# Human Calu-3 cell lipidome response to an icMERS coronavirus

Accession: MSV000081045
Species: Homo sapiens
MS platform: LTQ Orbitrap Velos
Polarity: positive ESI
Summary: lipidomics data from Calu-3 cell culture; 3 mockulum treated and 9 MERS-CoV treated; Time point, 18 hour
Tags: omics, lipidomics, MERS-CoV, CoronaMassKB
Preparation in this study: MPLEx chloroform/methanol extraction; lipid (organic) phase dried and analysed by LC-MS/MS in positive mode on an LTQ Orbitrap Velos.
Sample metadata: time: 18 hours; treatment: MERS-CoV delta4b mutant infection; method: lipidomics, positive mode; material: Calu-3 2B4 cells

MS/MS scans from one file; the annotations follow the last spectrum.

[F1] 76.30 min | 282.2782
282.2795 (100, C18H36NO+ (precursor)), 265.2530 (32, C18H33O+ loss of NH3), 247.2424 (36, C18H31+ loss of H2O + NH3), 177.1640 (5), 163.1484 (7), 149.1327 (10, C11H17+ loss of C7H19NO), 142.1229 (7, C8H16NO+ loss of C10H20), 135.1170 (12, C10H15+ loss of C8H21NO), 128.1071 (8, C7H14NO+ loss of C11H22), 125.0963 (5, C8H13O+ loss of C10H23N), 121.1013 (7, C9H13+ loss of C9H23NO), 114.0914 (10, C6H12NO+ loss of C12H24), 111.1169 (10, C8H15+ loss of C10H21NO), 111.0805 (5, C7H11O+ loss of C11H25N), 109.1012 (8, C8H13+ loss of C10H23NO), 100.0756 (6, C5H10NO+ loss of C13H26), 97.1011 (12, C7H13+ loss of C11H23NO), 95.0854 (8, C7H11+ loss of C11H25NO)
[F2] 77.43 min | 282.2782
282.2792 (100, C18H36NO+ (precursor)), 265.2528 (32, C18H33O+ loss of NH3), 247.2422 (36, C18H31+ loss of H2O + NH3), 177.1639 (5), 163.1483 (7), 149.1327 (10, C11H17+ loss of C7H19NO), 142.1228 (6, C8H16NO+ loss of C10H20), 139.1119 (5, C9H15O+ loss of C9H21N), 135.1169 (12, C10H15+ loss of C8H21NO), 128.1070 (9, C7H14NO+ loss of C11H22), 123.1168 (5, C9H15+ loss of C9H21NO), 121.1012 (7, C9H13+ loss of C9H23NO), 114.0914 (10, C6H12NO+ loss of C12H24), 111.1168 (10, C8H15+ loss of C10H21NO), 109.1011 (7, C8H13+ loss of C10H23NO), 100.0755 (6, C5H10NO+ loss of C13H26), 97.1010 (13, C7H13+ loss of C11H23NO), 95.0854 (8, C7H11+ loss of C11H25NO)
[F3] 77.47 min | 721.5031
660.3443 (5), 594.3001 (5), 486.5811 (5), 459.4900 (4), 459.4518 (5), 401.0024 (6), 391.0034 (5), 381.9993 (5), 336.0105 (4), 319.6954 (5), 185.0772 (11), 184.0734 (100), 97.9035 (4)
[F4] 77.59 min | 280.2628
280.2635 (100, C18H34NO+ (precursor)), 263.2371 (84, C18H31O+ loss of NH3), 245.2265 (65, C18H29+ loss of H2O + NH3), 179.1796 (9, C13H23+ loss of C5H11NO), 165.1640 (9, C12H21+ loss of C6H13NO), 163.1483 (8, C12H19+ loss of C6H15NO), 161.1327 (7), 151.1485 (7, C11H19+ loss of C7H15NO), 149.1327 (10, C11H17+ loss of C7H17NO), 147.1171 (8, C11H15+ loss of C7H19NO), 137.1327 (7, C10H17+ loss of C8H17NO), 135.1168 (7, C10H15+ loss of C8H19NO), 128.1071 (7, C7H14NO+ loss of C11H20), 123.1168 (11, C9H15+ loss of C9H19NO), 121.1012 (7, C9H13+ loss of C9H21NO), 109.1011 (14, C8H13+ loss of C10H21NO), 97.1012 (7, C7H13+ loss of C11H21NO), 95.0853 (13, C7H11+ loss of C11H23NO)
[F5] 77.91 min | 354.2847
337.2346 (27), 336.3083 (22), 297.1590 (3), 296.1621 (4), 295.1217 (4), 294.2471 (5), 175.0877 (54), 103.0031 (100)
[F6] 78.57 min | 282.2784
282.2797 (100, C18H36NO+ (precursor)), 265.2532 (32, C18H33O+ loss of NH3), 247.2427 (36, C18H31+ loss of H2O + NH3), 177.1643 (5), 163.1485 (7), 149.1329 (11, C11H17+ loss of C7H19NO), 142.1230 (7, C8H16NO+ loss of C10H20), 135.1171 (11, C10H15+ loss of C8H21NO), 128.1072 (9, C7H14NO+ loss of C11H22), 125.0964 (5, C8H13O+ loss of C10H23N), 121.1014 (7, C9H13+ loss of C9H23NO), 114.0915 (10, C6H12NO+ loss of C12H24), 111.1170 (9, C8H15+ loss of C10H21NO), 111.0806 (5, C7H11O+ loss of C11H25N), 109.1012 (7, C8H13+ loss of C10H23NO), 100.0757 (6, C5H10NO+ loss of C13H26), 97.1012 (14, C7H13+ loss of C11H23NO), 95.0855 (8, C7H11+ loss of C11H25NO)
[F7] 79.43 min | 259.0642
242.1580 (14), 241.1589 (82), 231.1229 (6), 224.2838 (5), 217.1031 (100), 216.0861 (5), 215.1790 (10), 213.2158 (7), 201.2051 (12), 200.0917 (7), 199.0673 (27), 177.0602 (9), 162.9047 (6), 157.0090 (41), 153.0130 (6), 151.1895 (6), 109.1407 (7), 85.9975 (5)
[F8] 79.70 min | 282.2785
282.2795 (100, C18H36NO+ (precursor)), 265.2530 (32, C18H33O+ loss of NH3), 247.2424 (36, C18H31+ loss of H2O + NH3), 177.1640 (5), 163.1484 (7), 156.1386 (5, C9H18NO+ loss of C9H18), 149.1327 (11, C11H17+ loss of C7H19NO), 142.1229 (6, C8H16NO+ loss of C10H20), 135.1171 (12, C10H15+ loss of C8H21NO), 128.1071 (9, C7H14NO+ loss of C11H22), 125.0963 (5, C8H13O+ loss of C10H23N), 121.1013 (7, C9H13+ loss of C9H23NO), 114.0914 (11, C6H12NO+ loss of C12H24), 111.1169 (10, C8H15+ loss of C10H21NO), 109.1012 (7, C8H13+ loss of C10H23NO), 100.0756 (6, C5H10NO+ loss of C13H26), 97.1011 (13, C7H13+ loss of C11H23NO), 95.0854 (8, C7H11+ loss of C11H25NO)
[F9] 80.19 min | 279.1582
261.2173 (23), 261.1687 (20), 261.1410 (16), 261.0586 (12), 243.2091 (15), 221.1157 (20), 219.0401 (11), 149.1328 (15, C11H17+ loss of C5H6O4), 149.0233 (100, C8H5O3+ loss of C8H18O), 137.1326 (13, C10H17+ loss of C6H6O4), 137.0969 (17, C9H13O+ loss of C7H10O3), 135.1167 (11, C10H15+ loss of C6H8O4), 123.1165 (20, C9H15+ loss of C7H8O4), 121.1010 (13, C9H13+ loss of C7H10O4), 119.0859 (13, C9H11+ loss of C7H12O4), 109.1011 (28, C8H13+ loss of C8H10O4), 107.0861 (14, C8H11+ loss of C8H12O4), 95.0855 (30, C7H11+ loss of C9H12O4)
[F10] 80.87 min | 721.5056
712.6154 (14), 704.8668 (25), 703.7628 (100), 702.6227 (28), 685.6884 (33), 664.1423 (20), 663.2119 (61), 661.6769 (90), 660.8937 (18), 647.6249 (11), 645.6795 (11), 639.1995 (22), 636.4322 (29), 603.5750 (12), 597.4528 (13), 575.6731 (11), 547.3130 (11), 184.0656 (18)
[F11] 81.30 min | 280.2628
280.2635 (100, C18H34NO+ (precursor)), 263.2370 (62, C18H31O+ loss of NH3), 245.2264 (36, C18H29+ loss of H2O + NH3), 189.1642 (3), 179.1798 (5, C13H23+ loss of C5H11NO), 165.1639 (5, C12H21+ loss of C6H13NO), 163.1484 (3, C12H19+ loss of C6H15NO), 151.1482 (4, C11H19+ loss of C7H15NO), 149.1327 (5, C11H17+ loss of C7H17NO), 142.1226 (4, C8H16NO+ loss of C10H18), 137.1325 (4, C10H17+ loss of C8H17NO), 135.1170 (4, C10H15+ loss of C8H19NO), 128.1069 (4, C7H14NO+ loss of C11H20), 123.1167 (5, C9H15+ loss of C9H19NO), 121.1013 (3, C9H13+ loss of C9H21NO), 114.0913 (4, C6H12NO+ loss of C12H22), 109.1011 (7, C8H13+ loss of C10H21NO), 95.0854 (6, C7H11+ loss of C11H23NO)
[F12] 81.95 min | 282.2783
282.2796 (100, C18H36NO+ (precursor)), 265.2531 (33, C18H33O+ loss of NH3), 247.2426 (37, C18H31+ loss of H2O + NH3), 177.1641 (5), 163.1484 (8), 149.1328 (11, C11H17+ loss of C7H19NO), 142.1230 (6, C8H16NO+ loss of C10H20), 139.1120 (5, C9H15O+ loss of C9H21N), 135.1171 (12, C10H15+ loss of C8H21NO), 128.1072 (9, C7H14NO+ loss of C11H22), 125.0963 (5, C8H13O+ loss of C10H23N), 121.1013 (8, C9H13+ loss of C9H23NO), 114.0915 (11, C6H12NO+ loss of C12H24), 111.1169 (10, C8H15+ loss of C10H21NO), 109.1012 (8, C8H13+ loss of C10H23NO), 100.0757 (6, C5H10NO+ loss of C13H26), 97.1011 (13, C7H13+ loss of C11H23NO), 95.0855 (8, C7H11+ loss of C11H25NO)

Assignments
F1 (282.2782): Lipid FA 18:1 amide (C18H35NO, [M+H]+), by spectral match. The chain is known only by its carbons and double bonds.
F2 (282.2782): Lipid FA 18:1 amide (C18H35NO, [M+H]+), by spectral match. The chain is known only by its carbons and double bonds.
F3 (721.5031): Not annotated.
F4 (280.2628): Composition C18H34NO+; not identified further. Estimated probability 1.00.
F5 (354.2847): No confident match or formula.
F6 (282.2784): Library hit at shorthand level: FA 18:1 amide | C18H35NO | [M+H]+. The chain is known only by its carbons and double bonds. Class: fatty acid amide.
F7 (259.0642): Not annotated.
F8 (282.2785): [M+H]+ of FA 18:1 amide, C18H35NO; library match, given at the level the spectrum supports.
F9 (279.1582): Likely formula C16H22O4 ([M+H]+, ion C16H23O4+).
Candidates for C16H22O4 [M+H]+, with the chance of each: Dibutyl phthalate, CCCCOC(=O)c1ccccc1C(=O)OCCCC: 0.30 | Diisobutyl phthalate, CC(C)COC(=O)c1ccccc1C(=O)OCC(C)C: 0.05 | not listed: 0.65
F10 (721.5056): Not annotated.
F11 (280.2628): Composition C18H34NO+; not identified further. Likely class: Fatty Acyls.
F12 (282.2783): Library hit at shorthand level: FA 18:1 amide | C18H35NO | [M+H]+.
